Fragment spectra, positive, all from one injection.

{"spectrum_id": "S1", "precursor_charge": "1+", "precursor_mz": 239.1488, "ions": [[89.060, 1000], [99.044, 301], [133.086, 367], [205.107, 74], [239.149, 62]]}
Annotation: Composition C10H23O6+; not identified further. Likely class: Organooxygen compounds. Possibly formed in the source. Confidence 1.00. Retention time: 48 s.

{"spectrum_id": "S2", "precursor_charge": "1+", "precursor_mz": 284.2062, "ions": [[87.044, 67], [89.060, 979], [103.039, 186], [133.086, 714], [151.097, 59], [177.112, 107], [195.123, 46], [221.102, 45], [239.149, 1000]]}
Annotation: Assigned ions: 239.149 C10H23O6+, 103.039 C4H7O3+, 89.060 C4H9O2+. Likely formula C12H26O6 ([M+NH4]+, ion C12H30NO6+). Likely class: Organooxygen compounds. Confidence 0.92. Retention time: 48 s.
Candidates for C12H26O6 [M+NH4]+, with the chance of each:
- 3,6,9,12,15-Pentaoxaheptadecan-1-ol, CCOCCOCCOCCOCCOCCO, p=54%
- not listed, p=46%

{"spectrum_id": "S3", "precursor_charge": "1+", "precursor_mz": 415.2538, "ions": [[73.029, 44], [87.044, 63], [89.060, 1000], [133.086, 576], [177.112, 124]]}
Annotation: Assigned ions: 177.112 C8H17O4+, 89.060 C4H9O2+, 87.044 C4H7O2+. Level 3: C18H38O10 | [M+H]+ | Nonaethylene glycol or isomer | OCCOCCOCCOCCOCCOCCOCCOCCOCCO. Compound class: Organic oxygen compounds / Organooxygen compounds. Retention time: 45 s.

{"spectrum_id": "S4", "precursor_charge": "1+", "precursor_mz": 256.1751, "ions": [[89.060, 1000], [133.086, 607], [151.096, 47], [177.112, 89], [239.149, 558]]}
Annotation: Fragments: 239.149 C10H23O6+, 177.112 C8H17O4+, 89.060 C4H9O2+. [M+NH4]+ of C10H22O6: pentaethylene glycol, OCCOCCOCCOCCOCCO. Likely class: Organooxygen compounds. Confidence 0.91. Retention time: 62 s.
Candidates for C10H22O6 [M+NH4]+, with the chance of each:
- pentaethylene glycol, OCCOCCOCCOCCOCCO, p=91%
- not listed, p=9%

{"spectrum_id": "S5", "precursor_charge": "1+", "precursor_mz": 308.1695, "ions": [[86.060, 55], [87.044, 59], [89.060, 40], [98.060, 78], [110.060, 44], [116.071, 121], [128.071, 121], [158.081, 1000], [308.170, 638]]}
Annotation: Assigned ions: 158.081 C7H12NO3+, 116.071 C5H10NO2+. Level 4: C13H26NO7+. Retention time: 69 s.

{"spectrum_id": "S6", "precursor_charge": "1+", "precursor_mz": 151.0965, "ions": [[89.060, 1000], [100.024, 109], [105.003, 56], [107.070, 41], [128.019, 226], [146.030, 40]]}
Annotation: Main product ions: 107.070 C4H11O3+, 89.060 C4H9O2+. Likely formula C6H14O4 ([M+H]+, ion C6H15O4+). Confidence 0.94. Retention time: 47 s.
Candidates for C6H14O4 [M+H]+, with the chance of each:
- Triethylene glycol, OCCOCCOCCO, p=55%
- not listed, p=45%

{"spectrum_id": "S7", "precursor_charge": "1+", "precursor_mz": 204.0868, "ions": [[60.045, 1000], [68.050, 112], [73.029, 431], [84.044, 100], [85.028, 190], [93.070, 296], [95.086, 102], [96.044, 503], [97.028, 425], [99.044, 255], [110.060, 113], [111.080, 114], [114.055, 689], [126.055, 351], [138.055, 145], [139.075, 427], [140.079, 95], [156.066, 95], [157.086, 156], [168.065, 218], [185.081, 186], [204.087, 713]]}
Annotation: Fragments: 126.055 C6H8NO2+, 114.055 C5H8NO2+, 97.028 C5H5O2+, 96.044 C5H6NO+, 73.029 C3H5O2+, 60.045 C2H6NO+. Composition C8H14NO5+; not identified further. Likely class: Organooxygen compounds. Confidence 1.00. Retention time: 71 s.

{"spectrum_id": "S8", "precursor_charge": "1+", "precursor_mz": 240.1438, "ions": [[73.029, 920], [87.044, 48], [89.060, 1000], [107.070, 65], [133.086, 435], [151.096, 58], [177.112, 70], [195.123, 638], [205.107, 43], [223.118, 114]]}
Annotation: Main product ions: 89.060 C4H9O2+, 73.029 C3H5O2+. Composition C9H22NO6+; not identified further. Likely class: Carboxylic acids and derivatives. Confidence 1.00. Retention time: 69 s.

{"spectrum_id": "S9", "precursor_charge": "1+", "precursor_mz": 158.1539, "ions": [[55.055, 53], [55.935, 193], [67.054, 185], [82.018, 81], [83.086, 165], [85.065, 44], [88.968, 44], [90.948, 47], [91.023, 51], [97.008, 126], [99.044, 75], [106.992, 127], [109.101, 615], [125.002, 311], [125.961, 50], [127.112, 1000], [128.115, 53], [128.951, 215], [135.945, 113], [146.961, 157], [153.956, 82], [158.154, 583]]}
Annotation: Assigned ions: 127.112 C8H15O+, 109.101 C8H13+, 83.086 C6H11+, 67.054 C5H7+. Composition C9H20NO+; not identified further. Confidence 0.94. Retention time: 65 s.

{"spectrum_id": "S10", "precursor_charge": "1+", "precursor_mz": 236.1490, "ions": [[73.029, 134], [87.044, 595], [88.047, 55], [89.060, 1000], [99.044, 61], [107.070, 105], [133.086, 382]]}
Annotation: Peaks explained: 107.070 C4H11O3+, 89.060 C4H9O2+, 87.044 C4H7O2+, 73.029 C3H5O2+. Likely formula C10H18O5 ([M+NH4]+, ion C10H22NO5+). Confidence 0.86. Retention time: 68 s.
Candidates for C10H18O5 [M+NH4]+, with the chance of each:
- 2-[2-[2-(2-ethynoxyethoxy)ethoxy]ethoxy]ethanol, C#COCCOCCOCCOCCO, p=35%
- 2-methylidene-1,3,6,9,12-pentaoxacyclotetradecane, C=C1OCCOCCOCCOCCO1, p=7%
- not listed, p=58%

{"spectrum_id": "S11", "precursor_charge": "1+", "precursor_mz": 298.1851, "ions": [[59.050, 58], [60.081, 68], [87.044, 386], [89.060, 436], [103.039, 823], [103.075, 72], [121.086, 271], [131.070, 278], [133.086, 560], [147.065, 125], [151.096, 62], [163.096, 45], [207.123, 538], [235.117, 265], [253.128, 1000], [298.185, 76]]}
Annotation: Fragments: 253.128 C10H21O7+, 207.123 C9H19O5+, 103.039 C4H7O3+, 89.060 C4H9O2+. Likely formula C12H24O7 ([M+NH4]+, ion C12H28NO7+). Likely class: Carboxylic acids and derivatives. Confidence 0.97. Retention time: 58 s.
Candidates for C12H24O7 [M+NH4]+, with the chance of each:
- CCOC(=O)COCCOCCOCCOCCO, p=48%
- not listed, p=52%

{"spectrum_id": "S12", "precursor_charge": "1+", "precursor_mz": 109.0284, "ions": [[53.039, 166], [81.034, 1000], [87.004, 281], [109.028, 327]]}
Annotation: Assigned ions: 81.034 C5H5O+, 53.039 C4H5+. Composition C6H5O2+; not identified further. Possibly formed in the source. Confidence 1.00. Retention time: 46 s.

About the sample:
Source given for the study: environmental samples
Mass spectrometer: Q Exactive
Preparation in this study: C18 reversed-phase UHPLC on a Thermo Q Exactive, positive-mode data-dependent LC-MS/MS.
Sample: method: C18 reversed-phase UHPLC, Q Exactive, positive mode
Dataset: EMP 500 Metabolomics
Repository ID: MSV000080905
